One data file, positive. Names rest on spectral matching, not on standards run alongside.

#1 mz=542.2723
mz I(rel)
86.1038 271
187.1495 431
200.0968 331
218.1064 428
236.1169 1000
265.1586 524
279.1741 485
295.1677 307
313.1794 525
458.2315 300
Ion C25H40N3O10+, likely [M+H]+ of C25H39N3O10; structure open. Confidence 0.93. Retention 3.4 min.
Structure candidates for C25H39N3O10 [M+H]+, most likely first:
  CC(C)CC(NC(=O)C(NCC(=O)C(O)C(O)C(O)CO)C(C)O)C(=O)NC(Cc1ccccc1)C(=O)O (in silico), p=0.18
  CCC(C)C(NC(=O)C(NCC(=O)C(O)C(O)C(O)CO)C(C)O)C(=O)NC(Cc1ccccc1)C(=O)O (in silico), p=0.03
  other, p=0.79
Assigned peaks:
  m/z 187.1495 C14H19+
  m/z 295.1677 C15H23N2O4+
  m/z 458.2315 C24H32N3O6+ (loss of CH8O4)

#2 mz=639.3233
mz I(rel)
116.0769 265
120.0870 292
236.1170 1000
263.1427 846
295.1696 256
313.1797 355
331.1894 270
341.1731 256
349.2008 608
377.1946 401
Ion C30H47N4O11+, likely [M+H]+ of C30H46N4O11; structure open. Confidence 0.91. Retention 3.6 min.
Structure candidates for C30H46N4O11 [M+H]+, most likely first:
  CC(C)CC(NC(=O)C(NCC(=O)C(O)C(O)C(O)CO)C(C)O)C(=O)NC(Cc1ccccc1)C(=O)N1CCCC1C(=O)O (in silico), p=0.09
  CCC(C)C(NC(=O)C(NCC(=O)C(O)C(O)C(O)CO)C(C)O)C(=O)NC(Cc1ccccc1)C(=O)N1CCCC1C(=O)O (in silico), p=0.09
  other, p=0.82
Assigned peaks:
  m/z 341.1731 C16H25N2O6+

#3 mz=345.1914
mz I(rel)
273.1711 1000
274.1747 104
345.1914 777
Ion C15H30NaO7+, likely [M+Na]+ of C15H30O7; structure open. Confidence 0.98. Retention 4.0 min.
Structure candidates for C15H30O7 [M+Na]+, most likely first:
  CC(O)COC(C)COC(C)COC(C)COCCC(=O)O, p=0.22
  CC(O)COC(C)COC(C)COC(C)COC(C)C(=O)O (in silico), p=0.12
  CCCCOCCOCCOCCOCCOCCC(=O)O, p=0.07
  other, p=0.59

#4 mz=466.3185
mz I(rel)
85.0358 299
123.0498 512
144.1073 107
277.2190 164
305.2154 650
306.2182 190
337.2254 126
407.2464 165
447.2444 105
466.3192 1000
Ion C26H44NO6+, likely [M+H]+ of C26H43NO6; structure open. Confidence 0.90. Retention 5.3 min.
Structure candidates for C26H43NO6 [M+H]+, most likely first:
  C[N+](C)(C)CC(CC(=O)[O-])OC(=O)CCCCCCCCCCCCc1cc(O)cc(O)c1 (in silico), p=0.18
  other, p=0.82
Assigned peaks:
  m/z 277.2190 C18H29O2+ (loss of C8H15NO4)
  m/z 305.2154 C19H29O3+ (loss of C7H15NO3)
  m/z 407.2464 C23H35O6+ (loss of C3H9N)
  m/z 466.3192 precursor

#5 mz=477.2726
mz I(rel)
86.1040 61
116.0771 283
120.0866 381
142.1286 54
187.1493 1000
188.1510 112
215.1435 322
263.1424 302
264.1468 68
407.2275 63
Ion C24H37N4O6+, likely [M+H]+ of C24H36N4O6; structure open. Likely class: Polypeptides. Confidence 0.98. Retention 3.7 min.
Structure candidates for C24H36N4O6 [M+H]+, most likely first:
  CCC(C)C(NC(=O)C(N)C(C)O)C(=O)NC(Cc1ccccc1)C(=O)N1CCCC1C(=O)O (in silico), p=0.13
  CC(C)CC(NC(=O)C(N)C(C)O)C(=O)NC(Cc1ccccc1)C(=O)N1CCCC1C(=O)O (in silico), p=0.08
  other, p=0.79
Assigned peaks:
  m/z 187.1493 C14H19+
  m/z 215.1435 C15H19O+
  m/z 263.1424 C14H19N2O3+
  m/z 407.2275 C20H31N4O5+ (loss of C4H6O)

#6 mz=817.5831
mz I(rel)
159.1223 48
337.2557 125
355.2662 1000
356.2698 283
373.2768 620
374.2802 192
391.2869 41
Best ion formula, uncertain: C48H81O10+. Confidence 0.72. Retention 5.0 min.
Structure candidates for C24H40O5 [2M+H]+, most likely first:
  cholic acid, CC(CCC(=O)O)C1CCC2C3C(O)CC4CC(O)CCC4(C)C3CC(O)C12C, p=0.30
  other, p=0.70
Assigned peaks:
  m/z 337.2557 C24H33O+
  m/z 355.2662 C24H35O2+
  m/z 373.2768 C24H37O3+
  m/z 391.2869 C24H39O4+

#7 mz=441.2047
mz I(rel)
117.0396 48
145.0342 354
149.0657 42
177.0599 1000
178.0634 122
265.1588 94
[M+H]+ of Diferuloyl putrescine (C24H28N2O6); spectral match. COc1cc(C=CC(=O)NCCCCNC(=O)C=Cc2ccc(O)c(OC)c2)ccc1O. Retention 4.3 min.
Assigned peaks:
  m/z 265.1588 C19H21O+ (loss of C5H8N2O5)

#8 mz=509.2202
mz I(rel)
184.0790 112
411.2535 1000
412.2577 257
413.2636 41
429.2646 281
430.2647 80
Ion C24H38NaO8S+, likely [M+Na]+ of C24H38O8S; structure open. Confidence 0.98. Retention 4.7 min.
Structure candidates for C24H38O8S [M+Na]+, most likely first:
  CC(CCC(=O)O)C1CCC2C3C(O)CC4CC(OS(=O)(=O)O)CCC4(C)C3CC(=O)C12C (in silico), p=0.13
  CC(CCC(=O)O)C1CCC2C3C(OS(=O)(=O)O)CC4CC(=O)CCC4(C)C3CC(O)C12C, p=0.13
  CC(CCC(=O)O)C1CCC2C3C(=O)CC4CC(O)CCC4(C)C3CC(OS(=O)(=O)O)C12C (in silico), p=0.03
  other, p=0.71
Assigned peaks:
  m/z 411.2535 C24H36NaO4+ (loss of H2O4S)
  m/z 429.2646 C24H38NaO5+ (loss of SO3)

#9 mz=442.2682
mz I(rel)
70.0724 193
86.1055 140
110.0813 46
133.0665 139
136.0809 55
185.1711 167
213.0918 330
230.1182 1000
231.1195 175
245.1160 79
Ion C20H36N5O6+, likely [M+H]+ of C20H35N5O6; structure open. Confidence 0.95. Retention 2.5 min.
Structure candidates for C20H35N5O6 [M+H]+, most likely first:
  CCC(C)C(N)C(=O)NC(C(=O)N1CCCC1C(=O)NC(CC(N)=O)C(=O)O)C(C)C (in silico), p=0.10
  CC(C)CC(N)C(=O)NC(C(=O)N1CCCC1C(=O)NC(CC(N)=O)C(=O)O)C(C)C (in silico), p=0.07
  other, p=0.83
Assigned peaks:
  m/z 133.0665 C9H9O+
  m/z 213.0918 C14H13O2+
  m/z 230.1182 C14H16NO2+
  m/z 245.1160 C10H17N2O5+ (loss of C10H19N3O)

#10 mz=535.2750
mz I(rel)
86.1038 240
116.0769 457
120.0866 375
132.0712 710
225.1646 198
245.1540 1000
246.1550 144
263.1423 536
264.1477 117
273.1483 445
Ion C26H39N4O8+, likely [M+H]+ of C26H38N4O8; structure open. Confidence 0.91. Retention 3.7 min.
Assigned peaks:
  m/z 225.1646 C17H21+
  m/z 245.1540 C16H21O2+

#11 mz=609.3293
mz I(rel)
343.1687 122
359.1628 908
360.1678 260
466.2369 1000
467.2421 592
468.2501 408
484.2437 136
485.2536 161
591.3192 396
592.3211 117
Ion C33H45N4O7+, likely [M+H]+ of C33H44N4O7; structure open. Likely class: Tetrapyrroles and derivatives. Confidence 0.99. Retention 4.2 min.
Assigned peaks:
  m/z 359.1628 C19H23N2O5+
  m/z 467.2421 C28H35O6+ (loss of C5H10N4O)
  m/z 468.2501 C26H34N3O5+ (loss of C7H11NO2)
  m/z 484.2437 C26H34N3O6+ (loss of C7H11NO)
  m/z 485.2536 C28H37O7+ (loss of C5H8N4)
  m/z 591.3192 C33H43N4O6+ (loss of H2O)

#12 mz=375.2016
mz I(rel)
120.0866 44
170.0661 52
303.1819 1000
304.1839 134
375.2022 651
Ion C16H32NaO8+, likely [M+Na]+ of C16H32O8; structure open. Confidence 0.93. Retention 3.9 min.
Structure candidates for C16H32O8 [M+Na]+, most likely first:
  CCCOCCOCCOCCOCCOCCOCCC(=O)O, p=0.10
  CC(C)OCCOCCOCCOCCOCCOCCC(=O)O, p=0.08
  other, p=0.82

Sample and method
Sample origin: Mus musculus
MS platform: impact
Study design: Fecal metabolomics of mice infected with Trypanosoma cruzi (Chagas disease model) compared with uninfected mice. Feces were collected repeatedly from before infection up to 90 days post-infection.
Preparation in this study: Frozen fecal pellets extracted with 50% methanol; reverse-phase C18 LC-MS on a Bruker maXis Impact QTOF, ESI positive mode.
Run details: material: feces; time: day 64 post-infection; extract: 50% methanol; latitude and longitude as deposited: 32.84 N, 117.26 W; health: Chagas disease (infected); method: LC-MS C18 positive ESI, maXis Impact; infection phase: post; treatment: Trypanosoma cruzi infection (CL+Luc)
Repository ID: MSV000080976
